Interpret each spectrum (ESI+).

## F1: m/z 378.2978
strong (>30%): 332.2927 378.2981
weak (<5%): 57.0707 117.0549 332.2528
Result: Ion formula C21H41NNaO3+; adduct and structure open. Confidence 0.98. Elutes at 11.5 min.
Peak formulas, by exact mass: 117.0549 C5H9O3+ | 332.2927 C20H39NNaO+ (loss of CH2O2) | 378.2981 precursor

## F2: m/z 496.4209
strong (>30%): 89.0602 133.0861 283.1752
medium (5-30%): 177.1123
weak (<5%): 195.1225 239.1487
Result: C26H58NO7+; most likely C26H54O7 as [M+NH4]+. No structure assigned. Class: Organooxygen compounds. Confidence 0.92. Elutes at 11.5 min.
Ranked candidates for C26H54O7 [M+NH4]+: 3,6,9,12,15,18-Hexaoxadotriacontan-1-ol, CCCCCCCCCCCCCCOCCOCCOCCOCCOCCOCCO 0.30 | CCCCCCCCCCCCC(C)OCCOCCOCCOCCOCCOCCO (in silico) 0.07 | other 0.63
Peak formulas, by exact mass: 283.1752 C12H27O7+

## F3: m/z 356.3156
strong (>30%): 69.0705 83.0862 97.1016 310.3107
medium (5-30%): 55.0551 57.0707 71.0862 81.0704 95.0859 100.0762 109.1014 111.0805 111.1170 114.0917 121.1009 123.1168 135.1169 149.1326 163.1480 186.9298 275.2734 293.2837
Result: Ion formula C21H42NO3+; adduct and structure open. Confidence 1.00. Elutes at 11.5 min.
Peak formulas, by exact mass: 55.0551 C4H7+ | 57.0707 C4H9+ | 69.0705 C5H9+ | 71.0862 C5H11+ | 81.0704 C6H9+ | 83.0862 C6H11+ | 95.0859 C7H11+ | 97.1016 C7H13+ | 100.0762 C5H10NO+ | 109.1014 C8H13+ | 111.0805 C7H11O+ | 111.1170 C8H15+ | 114.0917 C6H12NO+ | 121.1009 C9H13+ | 123.1168 C9H15+ | 135.1169 C10H15+ | 149.1326 C11H17+ | 163.1480 C12H19+ (loss of C9H23NO3) | 275.2734 C20H35+ (loss of CH7NO3) | 310.3107 C20H40NO+ (loss of CH2O2)

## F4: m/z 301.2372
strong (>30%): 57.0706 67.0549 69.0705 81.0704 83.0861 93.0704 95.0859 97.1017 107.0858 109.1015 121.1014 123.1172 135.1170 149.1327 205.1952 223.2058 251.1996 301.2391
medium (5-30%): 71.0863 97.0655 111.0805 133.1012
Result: Ion formula C17H33O4+; adduct and structure open. Confidence 1.00. Elutes at 11.6 min.
Peak formulas, by exact mass: 57.0706 C4H9+ | 67.0549 C5H7+ | 69.0705 C5H9+ | 71.0863 C5H11+ | 81.0704 C6H9+ | 83.0861 C6H11+ | 93.0704 C7H9+ | 95.0859 C7H11+ | 97.0655 C6H9O+ | 97.1017 C7H13+ | 107.0858 C8H11+ (loss of C9H22O4) | 109.1015 C8H13+ (loss of C9H20O4) | 111.0805 C7H11O+ (loss of C10H22O3) | 121.1014 C9H13+ (loss of C8H20O4) | 123.1172 C9H15+ (loss of C8H18O4) | 133.1012 C10H13+ (loss of C7H20O4) | 135.1170 C10H15+ (loss of C7H18O4) | 149.1327 C11H17+ (loss of C6H16O4) | 205.1952 C15H25+ (loss of C2H8O4) | 223.2058 C15H27O+ (loss of C2H6O3) | 301.2391 precursor

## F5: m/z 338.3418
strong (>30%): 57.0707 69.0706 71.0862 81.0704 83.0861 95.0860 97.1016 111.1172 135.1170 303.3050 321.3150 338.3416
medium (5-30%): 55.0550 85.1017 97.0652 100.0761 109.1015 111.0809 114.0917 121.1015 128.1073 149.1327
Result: Ion formula C22H44NO+; adduct and structure open. Confidence 1.00. Elutes at 11.7 min.
Peak formulas, by exact mass: 55.0550 C4H7+ | 57.0707 C4H9+ | 69.0706 C5H9+ | 71.0862 C5H11+ | 81.0704 C6H9+ | 83.0861 C6H11+ | 85.1017 C6H13+ | 95.0860 C7H11+ | 97.0652 C6H9O+ | 97.1016 C7H13+ | 100.0761 C5H10NO+ | 109.1015 C8H13+ | 111.0809 C7H11O+ | 111.1172 C8H15+ | 114.0917 C6H12NO+ | 121.1015 C9H13+ | 128.1073 C7H14NO+ | 135.1170 C10H15+ | 149.1327 C11H17+ (loss of C11H27NO) | 303.3050 C22H39+ (loss of H2O + NH3) | 338.3416 precursor

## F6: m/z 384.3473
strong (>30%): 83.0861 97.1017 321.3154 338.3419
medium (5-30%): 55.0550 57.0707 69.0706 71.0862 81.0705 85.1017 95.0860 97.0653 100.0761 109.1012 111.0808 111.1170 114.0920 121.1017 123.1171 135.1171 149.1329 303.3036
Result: C23H46NO3+; most likely C23H45NO3 as [M+H]+. No structure assigned. Confidence 0.96. Elutes at 11.7 min.
Ranked candidates for C23H45NO3 [M+H]+: 23-amino-23-oxotricosanoic acid, NC(=O)CCCCCCCCCCCCCCCCCCCCCC(=O)O 0.14 | other 0.86
Peak formulas, by exact mass: 55.0550 C4H7+ | 57.0707 C4H9+ | 69.0706 C5H9+ | 71.0862 C5H11+ | 81.0705 C6H9+ | 83.0861 C6H11+ | 85.1017 C6H13+ | 95.0860 C7H11+ | 97.0653 C6H9O+ | 97.1017 C7H13+ | 100.0761 C5H10NO+ | 109.1012 C8H13+ | 111.0808 C7H11O+ | 111.1170 C8H15+ | 114.0920 C6H12NO+ | 121.1017 C9H13+ | 123.1171 C9H15+ | 135.1171 C10H15+ | 149.1329 C11H17+ | 321.3154 C22H41O+ (loss of CH5NO2) | 338.3419 C22H44NO+ (loss of CH2O2)

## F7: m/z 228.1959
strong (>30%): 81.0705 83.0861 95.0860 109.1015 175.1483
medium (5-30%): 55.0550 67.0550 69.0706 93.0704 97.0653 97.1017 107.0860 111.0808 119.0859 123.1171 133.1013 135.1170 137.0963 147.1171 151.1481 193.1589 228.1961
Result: Ion formula C13H26NO2+; adduct and structure open. Confidence 1.00. Elutes at 11.7 min.
Peak formulas, by exact mass: 55.0550 C4H7+ (loss of C9H19NO2) | 67.0550 C5H7+ (loss of C8H19NO2) | 69.0706 C5H9+ (loss of C8H17NO2) | 81.0705 C6H9+ (loss of C7H17NO2) | 83.0861 C6H11+ (loss of C7H15NO2) | 93.0704 C7H9+ (loss of C6H17NO2) | 95.0860 C7H11+ (loss of C6H15NO2) | 97.0653 C6H9O+ (loss of C7H17NO) | 97.1017 C7H13+ (loss of C6H13NO2) | 107.0860 C8H11+ (loss of C5H15NO2) | 109.1015 C8H13+ (loss of C5H13NO2) | 111.0808 C7H11O+ (loss of C6H15NO) | 119.0859 C9H11+ (loss of C4H15NO2) | 123.1171 C9H15+ (loss of C4H11NO2) | 133.1013 C10H13+ (loss of C3H13NO2) | 135.1170 C10H15+ (loss of C3H11NO2) | 147.1171 C11H15+ (loss of C2H11NO2) | 151.1481 C11H19+ (loss of C2H7NO2) | 175.1483 C13H19+ (loss of 2 H2O + NH3) | 193.1589 C13H21O+ (loss of H2O + NH3) | 228.1961 precursor

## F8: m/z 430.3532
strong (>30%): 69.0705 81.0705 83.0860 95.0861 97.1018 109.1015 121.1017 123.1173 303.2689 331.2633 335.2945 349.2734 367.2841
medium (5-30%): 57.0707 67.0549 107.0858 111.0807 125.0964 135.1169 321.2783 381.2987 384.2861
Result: C24H48NO5+; most likely C24H44O5 as [M+NH4]+. No structure assigned. Confidence 0.96. Elutes at 11.7 min.
Peak formulas, by exact mass: 57.0707 C4H9+ | 67.0549 C5H7+ | 69.0705 C5H9+ | 81.0705 C6H9+ | 83.0860 C6H11+ | 95.0861 C7H11+ | 97.1018 C7H13+ | 107.0858 C8H11+ | 109.1015 C8H13+ | 111.0807 C7H11O+ | 121.1017 C9H13+ | 123.1173 C9H15+ | 125.0964 C8H13O+ | 135.1169 C10H15+ | 303.2689 C21H35O+ (loss of C3H13NO4) | 331.2633 C22H35O2+ (loss of C2H13NO3) | 335.2945 C22H39O2+ (loss of C2H9NO3)

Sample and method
Source given for the study: environmental samples
Method: laboratory 7
Material: algae extract 5% in marine DOM
Extract: PPL solid-phase extraction
Data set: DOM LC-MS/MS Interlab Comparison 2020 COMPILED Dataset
